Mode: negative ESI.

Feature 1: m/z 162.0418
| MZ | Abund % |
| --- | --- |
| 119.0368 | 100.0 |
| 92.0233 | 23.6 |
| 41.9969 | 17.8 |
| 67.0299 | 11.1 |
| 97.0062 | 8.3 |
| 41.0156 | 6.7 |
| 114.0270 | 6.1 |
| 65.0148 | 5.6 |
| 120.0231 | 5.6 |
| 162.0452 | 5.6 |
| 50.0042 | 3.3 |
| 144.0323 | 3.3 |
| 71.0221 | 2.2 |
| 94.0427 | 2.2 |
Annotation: Ion formula probably C6H4N5O-. May be an in-source fragment. (p = 0.73). It comes off at 3.0 min.
Fragment ions: 119.0368: C5H3N4-; 67.0299: C3H3N2-; 65.0148: C3HN2-

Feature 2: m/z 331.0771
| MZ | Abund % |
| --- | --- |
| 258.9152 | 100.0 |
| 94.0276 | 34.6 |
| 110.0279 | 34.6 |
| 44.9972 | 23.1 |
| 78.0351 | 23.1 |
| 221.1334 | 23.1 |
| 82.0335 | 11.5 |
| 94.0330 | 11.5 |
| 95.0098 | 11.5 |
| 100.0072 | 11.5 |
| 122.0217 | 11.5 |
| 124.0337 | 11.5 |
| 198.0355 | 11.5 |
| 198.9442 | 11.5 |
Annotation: No annotation. It comes off at 3.0 min.

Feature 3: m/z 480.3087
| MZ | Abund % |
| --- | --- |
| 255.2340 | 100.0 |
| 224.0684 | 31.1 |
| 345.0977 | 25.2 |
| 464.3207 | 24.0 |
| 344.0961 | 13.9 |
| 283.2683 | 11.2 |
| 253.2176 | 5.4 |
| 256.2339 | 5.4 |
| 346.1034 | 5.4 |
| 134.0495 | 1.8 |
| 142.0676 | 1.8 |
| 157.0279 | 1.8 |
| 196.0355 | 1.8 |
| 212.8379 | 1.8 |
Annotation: Ion formula C23H47NO7P-; adduct and structure open. Class: Glycerophospholipids. (p = 0.96). It comes off at 3.0 min.
Fragment ions: 255.2340: C16H31O2-; 253.2176: C16H29O2-; 224.0684: C7H15NO5P-

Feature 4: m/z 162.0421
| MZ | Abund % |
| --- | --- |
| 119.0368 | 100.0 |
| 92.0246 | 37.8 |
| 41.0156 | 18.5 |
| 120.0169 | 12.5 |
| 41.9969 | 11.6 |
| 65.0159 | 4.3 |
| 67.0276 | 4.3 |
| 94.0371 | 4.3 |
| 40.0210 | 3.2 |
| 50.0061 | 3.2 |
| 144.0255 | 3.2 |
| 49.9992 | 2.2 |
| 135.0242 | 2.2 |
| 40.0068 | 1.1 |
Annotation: Ion formula probably C6H4N5O-. Another ion of the same compound would help confirm this. (p = 0.75). It comes off at 3.0 min.
Fragment ions: 119.0368: C5H3N4-; 92.0246: C4H2N3-

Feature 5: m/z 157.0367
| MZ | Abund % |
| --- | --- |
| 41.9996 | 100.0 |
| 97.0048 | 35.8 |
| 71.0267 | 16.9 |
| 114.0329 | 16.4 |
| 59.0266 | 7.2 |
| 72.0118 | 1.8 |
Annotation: [M-H]- of Allantoin (C4H6N4O3); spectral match. NC(=O)NC1NC(=O)NC1=O. Class: Azoles. It comes off at 3.0 min.
Fragment ions: 97.0048: C3HN2O2-

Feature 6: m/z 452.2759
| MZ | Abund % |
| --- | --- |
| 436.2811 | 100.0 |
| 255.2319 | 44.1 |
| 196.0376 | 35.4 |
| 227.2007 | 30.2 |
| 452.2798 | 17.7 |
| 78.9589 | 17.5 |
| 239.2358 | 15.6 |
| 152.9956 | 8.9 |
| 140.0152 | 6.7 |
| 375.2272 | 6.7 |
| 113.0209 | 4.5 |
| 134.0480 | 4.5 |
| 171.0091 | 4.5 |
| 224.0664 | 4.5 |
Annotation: Level 3: LPE 16:0 | C21H44NO7P | [M-H]-. The spectrum gives chain length, not branching or attachment site. It comes off at 3.1 min.
Fragment ions: 452.2798: C21H43NO7P- precursor; 375.2272: C19H36O5P-; 255.2319: C16H31O2-; 227.2007: C14H27O2-; 196.0376: C5H11NO5P-; 152.9956: C3H6O5P-; 78.9589: O3P-

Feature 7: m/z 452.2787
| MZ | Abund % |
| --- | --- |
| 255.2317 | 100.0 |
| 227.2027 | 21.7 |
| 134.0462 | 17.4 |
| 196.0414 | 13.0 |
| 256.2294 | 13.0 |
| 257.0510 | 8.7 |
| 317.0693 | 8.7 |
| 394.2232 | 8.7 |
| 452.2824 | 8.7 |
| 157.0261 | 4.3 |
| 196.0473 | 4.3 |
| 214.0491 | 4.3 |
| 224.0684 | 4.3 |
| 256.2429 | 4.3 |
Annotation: lysophosphatidylethanolamine; LPE 16:0; C21H44NO7P; [M-H]-. Branching and the place of the chain on the backbone are not determined. It comes off at 3.2 min.
Fragment ions: 452.2824: C21H43NO7P- precursor; 256.2294: C15H30NO2-; 255.2317: C16H31O2-; 227.2027: C14H27O2-; 224.0684: C7H15NO5P-; 157.0261: C3H10O5P-; 134.0462: C4H8NO4-

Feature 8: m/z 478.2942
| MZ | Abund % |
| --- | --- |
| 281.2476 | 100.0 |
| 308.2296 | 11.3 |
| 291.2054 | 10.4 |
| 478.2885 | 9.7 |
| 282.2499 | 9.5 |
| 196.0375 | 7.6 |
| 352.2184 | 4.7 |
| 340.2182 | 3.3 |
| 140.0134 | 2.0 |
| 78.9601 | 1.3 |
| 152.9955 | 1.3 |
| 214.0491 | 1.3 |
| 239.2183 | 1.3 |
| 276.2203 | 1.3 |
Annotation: Level 3: LPE 18:1 | C23H46NO7P | [M-H]-. It comes off at 3.2 min.
Fragment ions: 478.2885: C23H45NO7P- precursor; 281.2476: C18H33O2-; 196.0375: C5H11NO5P-

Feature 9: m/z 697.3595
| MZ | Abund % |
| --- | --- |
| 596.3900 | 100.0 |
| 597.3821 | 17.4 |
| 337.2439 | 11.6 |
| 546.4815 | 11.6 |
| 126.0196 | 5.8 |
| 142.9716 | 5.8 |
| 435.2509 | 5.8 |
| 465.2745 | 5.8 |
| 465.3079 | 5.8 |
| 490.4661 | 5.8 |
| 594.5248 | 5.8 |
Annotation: No annotation. It comes off at 3.3 min.

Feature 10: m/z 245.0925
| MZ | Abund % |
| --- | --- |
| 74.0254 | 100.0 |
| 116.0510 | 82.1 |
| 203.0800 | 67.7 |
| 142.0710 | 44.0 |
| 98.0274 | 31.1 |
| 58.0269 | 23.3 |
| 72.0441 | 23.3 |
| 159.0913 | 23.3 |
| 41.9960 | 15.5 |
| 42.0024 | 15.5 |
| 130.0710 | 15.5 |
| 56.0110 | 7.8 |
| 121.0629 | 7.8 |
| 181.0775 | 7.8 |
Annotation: [M-H]- of N-Acetyltryptophan (C13H14N2O3); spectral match. CC(=O)NC(Cc1c[nH]c2ccccc12)C(=O)O. (Carboxylic acids and derivatives). It comes off at 3.4 min.
Fragment ions: 116.0510: C8H6N- from *c1c[nH]c2ccccc12; 74.0254: C2H4NO2- glycinate

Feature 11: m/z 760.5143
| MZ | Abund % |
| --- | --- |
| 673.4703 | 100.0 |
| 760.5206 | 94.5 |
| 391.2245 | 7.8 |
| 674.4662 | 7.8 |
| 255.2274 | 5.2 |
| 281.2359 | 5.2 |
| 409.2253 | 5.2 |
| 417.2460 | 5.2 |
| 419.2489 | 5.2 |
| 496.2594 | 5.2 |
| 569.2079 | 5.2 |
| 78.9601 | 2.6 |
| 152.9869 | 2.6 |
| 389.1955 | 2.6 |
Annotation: Tentative: PS 34:1 (C40H76NO10P, [M-H]-). Only the total of carbons and double bonds is known. Compound class: phosphatidylserine. It comes off at 3.4 min.

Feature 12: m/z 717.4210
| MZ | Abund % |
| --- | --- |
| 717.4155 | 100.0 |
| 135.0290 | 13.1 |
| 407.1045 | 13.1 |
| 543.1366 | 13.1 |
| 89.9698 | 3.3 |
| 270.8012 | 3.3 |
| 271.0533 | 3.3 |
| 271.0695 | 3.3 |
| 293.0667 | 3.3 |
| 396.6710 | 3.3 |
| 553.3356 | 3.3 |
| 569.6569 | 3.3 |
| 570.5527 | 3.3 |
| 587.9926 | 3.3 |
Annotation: Unassigned. It comes off at 3.6 min.

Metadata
Source: Homo sapiens
MS platform: ABI Sciex 6600 TripleTOF
This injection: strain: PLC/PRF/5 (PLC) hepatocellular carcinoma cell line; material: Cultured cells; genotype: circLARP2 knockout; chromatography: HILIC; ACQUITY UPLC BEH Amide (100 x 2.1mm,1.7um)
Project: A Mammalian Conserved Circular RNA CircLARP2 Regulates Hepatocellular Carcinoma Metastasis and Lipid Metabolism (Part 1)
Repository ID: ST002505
